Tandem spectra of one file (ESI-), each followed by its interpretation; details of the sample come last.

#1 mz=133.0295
# HIGH (> 50 %)
105.0345 [C7H5O- (CO lost)]; 133.0295 [C8H5O2- (precursor)]
# MID (10–50 %)
71.0138; 77.0396 [C6H5- (C2O2 lost)]; 95.0502; 115.0036
# LOW (≤ 10 %)
89.0397 [C7H5- (CO2 lost)]; 121.0297; 123.0453
-> C8H5O2-; most likely C8H6O2 as [M-H]-. No structure assigned. Estimated probability 0.99. Collision energy 27.5.
Structure candidates for C8H6O2 [M-H]-, most likely first: 2-hydroxybicyclo[4.2.0]octa-1(6),2,4-trien-7-one, O=C1Cc2c(O)cccc21: 0.09; Benzofuran-5-ol, Oc1ccc2occc2c1: 0.03; something else: 0.88

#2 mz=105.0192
# HIGH (> 50 %)
72.9930 [C2HO3- (CH4O lost)]; 105.0192 [C3H5O4- (precursor)]
# MID (10–50 %)
59.0138 [C2H3O2- (CH2O2 lost)]; 75.0086 [C2H3O3- (CH2O lost)]
# LOW (≤ 10 %)
70.0037
-> The ion is C3H5O4-. Estimated probability 1.00. Collision energy 27.5.

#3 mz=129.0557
# HIGH (> 50 %)
69.9248; 85.0294 [C4H5O2- (C2H4O lost)]; 85.0658 [C5H9O- (CO2 lost)]; 129.0555 [C6H9O3- (precursor)]
# MID (10–50 %)
55.0187 [C3H3O- (C3H6O2 lost)]; 56.0007; 57.0343 [C3H5O- (C3H4O2 lost)]; 59.0137 [C2H3O2- (C4H6O lost)]; 67.0188 [C4H3O- (C2H6O2 lost)]; 71.0139 [C3H3O2- (C3H6O lost)]; 73.0293 [C3H5O2- (C3H4O lost)]; 88.0402; 101.0247 [C4H5O3- (C2H4 lost)]; 111.0086
-> The ion is C6H9O3-. Estimated probability 1.00. Collision energy 27.5.

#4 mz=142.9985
# HIGH (> 50 %)
59.0137 [C2H3O2- (C3O3 lost)]; 71.0137 [C3H3O2- (C2O3 lost)]; 124.9878; 142.9984 [C5H3O5- (precursor)]
# MID (10–50 %)
53.0031 [C3HO- (C2H2O4 lost)]; 55.0187 [C3H3O- (C2O4 lost)]; 81.0343; 85.0293; 87.0086 [C3H3O3- (C2O2 lost)]; 99.0453; 112.9880 [C4HO4- (CH2O lost)]
# LOW (≤ 10 %)
71.0501; 80.9983 [C4HO2- (CH2O3 lost)]; 96.9930 [C4HO3- (CH2O2 lost)]; 97.0292; 99.0088 [C4H3O3- (CO2 lost)]; 114.0562; 114.0699; 115.0036 [C4H3O4- (CO lost)]; 123.1445; 130.1544
-> The ion is C5H3O5-. Estimated probability 0.99. Collision energy 27.5.

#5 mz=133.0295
# HIGH (> 50 %)
105.0346 [C7H5O- (CO lost)]; 133.0294 [C8H5O2- (precursor)]
# MID (10–50 %)
71.0138; 77.0396 [C6H5- (C2O2 lost)]; 95.0501; 115.0036
# LOW (≤ 10 %)
89.0396 [C7H5- (CO2 lost)]; 93.0346; 106.0380; 123.0450
-> C8H5O2-; most likely C8H6O2 as [M-H]-. No structure assigned. Estimated probability 0.99. Collision energy 27.5.
Structure candidates for C8H6O2 [M-H]-, most likely first: 2-hydroxybicyclo[4.2.0]octa-1(6),2,4-trien-7-one, O=C1Cc2c(O)cccc21: 0.09; Benzofuran-5-ol, Oc1ccc2occc2c1: 0.03; something else: 0.88

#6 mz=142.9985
# HIGH (> 50 %)
124.9879; 142.9984 [C5H3O5- (precursor)]
# MID (10–50 %)
53.0030 [C3HO- (C2H2O4 lost)]; 71.0138 [C3H3O2- (C2O3 lost)]; 85.0294; 96.9931 [C4HO3- (CH2O2 lost)]; 112.9880 [C4HO4- (CH2O lost)]; 140.9832
# LOW (≤ 10 %)
55.0185 [C3H3O- (C2O4 lost)]; 59.0136 [C2H3O2- (C3O3 lost)]; 68.9982 [C3HO2- (C2H2O3 lost)]; 69.0345; 73.0298; 80.9984 [C4HO2- (CH2O3 lost)]; 81.0345; 82.0298; 87.0086 [C3H3O3- (C2O2 lost)]; 97.0293; 97.0657; 99.0451; 102.0559; 115.0036 [C4H3O4- (CO lost)]; 115.0398; 125.0240; 126.9471
-> The ion is C5H3O5-. Estimated probability 1.00. Collision energy 27.5.

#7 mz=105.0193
# HIGH (> 50 %)
72.9930 [C2HO3- (CH4O lost)]; 105.0192 [C3H5O4- (precursor)]
# MID (10–50 %)
59.0137 [C2H3O2- (CH2O2 lost)]; 75.0087 [C2H3O3- (CH2O lost)]
-> The ion is C3H5O4-. Estimated probability 1.00. Collision energy 27.5.

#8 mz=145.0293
# HIGH (> 50 %)
117.0346 [C8H5O- (CO lost)]; 145.0294 [C9H5O2- (precursor)]
# LOW (≤ 10 %)
118.0380
-> C9H5O2-; most likely C9H6O2 as [M-H]-. No structure assigned. Estimated probability 0.98. Collision energy 27.5.
Structure candidates for C9H6O2 [M-H]-, most likely first: 4-hydroxyinden-1-one, O=C1C=Cc2c(O)cccc21: 0.18; 2-hydroxyinden-1-one, O=C1C(O)=Cc2ccccc21: 0.10; Coumarin, O=c1ccc2ccccc2o1: 0.08; something else: 0.64

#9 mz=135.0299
# HIGH (> 50 %)
75.0086 [C2H3O3- (C2H4O2 lost)]
# MID (10–50 %)
59.0137 [C2H3O2- acetate or sugar cross-ring ion]; 72.9930 [C2HO3- (C2H6O2 lost)]; 135.0298 [C4H7O5- (precursor)]
# LOW (≤ 10 %)
71.0137 [C3H3O2- (CH2O2 + H2O lost)]; 89.0242 [C3H5O3- (CH2O2 lost)]
-> [M-H]- of Threonic acid (C4H8O5); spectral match. O=C(O)C(O)C(O)CO. Class: Organooxygen compounds. Collision energy 27.5.

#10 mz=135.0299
# HIGH (> 50 %)
75.0086 [C2H3O3- (C2H4O2 lost)]
# MID (10–50 %)
59.0137 [C2H3O2- acetate or sugar cross-ring ion]; 72.9930 [C2HO3- (C2H6O2 lost)]; 135.0298 [C4H7O5- (precursor)]
# LOW (≤ 10 %)
71.0137 [C3H3O2- (CH2O2 + H2O lost)]; 89.0242 [C3H5O3- (CH2O2 lost)]
-> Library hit: Threonic acid; C4H8O5; [M-H]-; C(O)(CO)C(O)C(=O)O. Class: Organic oxygen compounds / Organooxygen compounds. Collision energy 27.5.

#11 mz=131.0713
# HIGH (> 50 %)
85.0658 [C5H9O- (CH2O2 lost)]; 131.0713 [C6H11O3- (precursor)]
# MID (10–50 %)
69.0345 [C4H5O- (C2H6O2 lost)]
# LOW (≤ 10 %)
73.0292 [C3H5O2- (C3H6O lost)]; 85.0294 [C4H5O2- (C2H6O lost)]; 86.0691; 87.0452 [C4H7O2- (C2H4O lost)]
-> The ion is best explained as C6H11O3-. Collision energy 27.5.

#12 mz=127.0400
# HIGH (> 50 %)
67.0188 [C4H3O- (C2H4O2 lost)]
# MID (10–50 %)
127.0400 [C6H7O3- (precursor)]
-> The ion is C6H7O3-. Estimated probability 1.00. Collision energy 27.5.

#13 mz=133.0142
# HIGH (> 50 %)
71.0138 [C3H3O2- (CH2O3 lost)]; 115.0036 [C4H3O4- (H2O lost)]
# MID (10–50 %)
72.9930 [C2HO3- (C2H4O2 lost)]; 133.0141 [C4H5O5- (precursor)]
# LOW (≤ 10 %)
89.0244 [C3H5O3- (CO2 lost)]
-> The ion is C4H5O5-. Likely class: Hydroxy acids and derivatives. Estimated probability 1.00. Collision energy 27.5.

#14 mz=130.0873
# HIGH (> 50 %)
130.0872 [C6H12NO2- (precursor)]
# LOW (≤ 10 %)
57.0343 [C3H5O- (C3H7NO lost)]; 70.9269; 70.9303; 71.0137 [C3H3O2- (C3H9N lost)]; 73.0294 [C3H5O2- (C3H7N lost)]; 84.0815 [C5H10N- (CH2O2 lost)]; 85.0294 [C4H5O2- (C2H7N lost)]; 87.0452 [C4H7O2- (C2H5N lost)]; 88.0401 [C3H6NO2- (C3H6 lost)]; 112.0396
-> The ion is C6H12NO2-. Likely class: Carboxylic acids and derivatives. Estimated probability 1.00. Collision energy 27.5.

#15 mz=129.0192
# HIGH (> 50 %)
67.0188 [C4H3O- (CH2O3 lost)]; 85.0293 [C4H5O2- (CO2 lost)]
# MID (10–50 %)
55.0187 [C3H3O- (C2H2O3 lost)]; 57.0344 [C3H5O- (C2O3 lost)]; 68.9979 [C3HO2- (C2H4O2 lost)]; 71.0133 [C3H3O2- (C2H2O2 lost)]; 88.0404; 101.0244 [C4H5O3- (CO lost)]; 111.0083 [C5H3O3- (H2O lost)]; 129.0192 [C5H5O4- (precursor)]
# LOW (≤ 10 %)
59.0138 [C2H3O2- (C3H2O2 lost)]; 72.9926 [C2HO3- (C3H4O lost)]; 73.0295 [C3H5O2- (C2O2 lost)]; 87.0084 [C3H3O3- (C2H2O lost)]
-> The ion is C5H5O4-. Estimated probability 1.00. Collision energy 27.5.

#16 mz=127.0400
# HIGH (> 50 %)
67.0188 [C4H3O- (C2H4O2 lost)]
# MID (10–50 %)
127.0400 [C6H7O3- (precursor)]
# LOW (≤ 10 %)
68.0221
-> The ion is C6H7O3-. Estimated probability 1.00. Collision energy 27.5.

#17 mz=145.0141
# HIGH (> 50 %)
101.0243 [C4H5O3- (CO2 lost)]
# MID (10–50 %)
57.0344 [C3H5O- (C2O4 lost)]; 73.0294 [C3H5O2- (C2O3 lost)]; 145.0140 [C5H5O5- (precursor)]
# LOW (≤ 10 %)
71.0136 [C3H3O2- (C2H2O3 lost)]; 83.0139 [C4H3O2- (CH2O3 lost)]; 102.0560
-> The ion is C5H5O5-. Estimated probability 1.00. Collision energy 27.5.

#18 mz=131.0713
# HIGH (> 50 %)
85.0658 [C5H9O- (CH2O2 lost)]; 131.0714 [C6H11O3- (precursor)]
# MID (10–50 %)
73.0293 [C3H5O2- (C3H6O lost)]
# LOW (≤ 10 %)
69.0345 [C4H5O- (C2H6O2 lost)]; 71.0137 [C3H3O2- (C3H8O lost)]; 85.0294 [C4H5O2- (C2H6O lost)]; 87.0451 [C4H7O2- (C2H4O lost)]
-> The ion is C6H11O3-. Estimated probability 1.00. Collision energy 27.5.

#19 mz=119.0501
# HIGH (> 50 %)
119.0501 [C8H7O- (precursor)]
# LOW (≤ 10 %)
91.0553 [C7H7- (CO lost)]; 93.0344 [C6H5O- (C2H2 lost)]; 104.0111
-> C8H7O-; most likely C8H8O as [M-H]-. No structure assigned. Estimated probability 0.98. Collision energy 27.5.
Structure candidates for C8H8O [M-H]-, most likely first: 4-Vinylphenol, [H]C=Cc1ccc(O)cc1: 0.36; 2-Ethenylphenol, C=Cc1ccccc1O: 0.07; something else: 0.57

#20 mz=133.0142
# HIGH (> 50 %)
71.0137 [C3H3O2- (CH2O3 lost)]; 115.0036 [C4H3O4- (H2O lost)]
# MID (10–50 %)
72.9930 [C2HO3- (C2H4O2 lost)]; 133.0141 [C4H5O5- (precursor)]
# LOW (≤ 10 %)
87.0087 [C3H3O3- (CH2O2 lost)]; 89.0243 [C3H5O3- (CO2 lost)]
-> Malic acid, C4H6O5, [M-H]-, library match (level 2). SMILES O=C(O)CC(O)C(=O)O. Compound class: Organic acids and derivatives > Hydroxy acids and derivatives. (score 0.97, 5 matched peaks). Collision energy 27.5.

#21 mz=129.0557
# HIGH (> 50 %)
85.0658 [C5H9O- (CO2 lost)]
# MID (10–50 %)
129.0557 [C6H9O3- (precursor)]
# LOW (≤ 10 %)
85.0295 [C4H5O2- (C2H4O lost)]
-> C6H9O3-; most likely C6H10O3 as [M-H]-. No structure assigned. Estimated probability 0.95. Collision energy 27.5.

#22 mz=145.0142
# HIGH (> 50 %)
101.0244 [C4H5O3- (CO2 lost)]
# MID (10–50 %)
57.0344 [C3H5O- (C2O4 lost)]; 71.0138 [C3H3O2- (C2H2O3 lost)]; 73.0294 [C3H5O2- (C2O3 lost)]; 87.0085 [C3H3O3- (C2H2O2 lost)]; 115.0036 [C4H3O4- (CH2O lost)]; 145.0140 [C5H5O5- (precursor)]
# LOW (≤ 10 %)
55.0187 [C3H3O- (C2H2O4 lost)]; 59.0136 [C2H3O2- (C3H2O3 lost)]; 63.0317; 72.9929 [C2HO3- (C3H4O2 lost)]; 74.0249; 83.0137 [C4H3O2- (CH2O3 lost)]; 99.0087 [C4H3O3- (CH2O2 lost)]; 102.0561; 112.9875 [C4HO4- (CH4O lost)]; 113.1042; 127.0039 [C5H3O4- (H2O lost)]
-> The ion is C5H5O5-. Estimated probability 1.00. Collision energy 27.5.

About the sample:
Study organism: Osmanthus fragrans
MS platform: Q Exactive
Project: Reference metabolome of Osmanthus fragrans, several tissues, redundant spectra removed
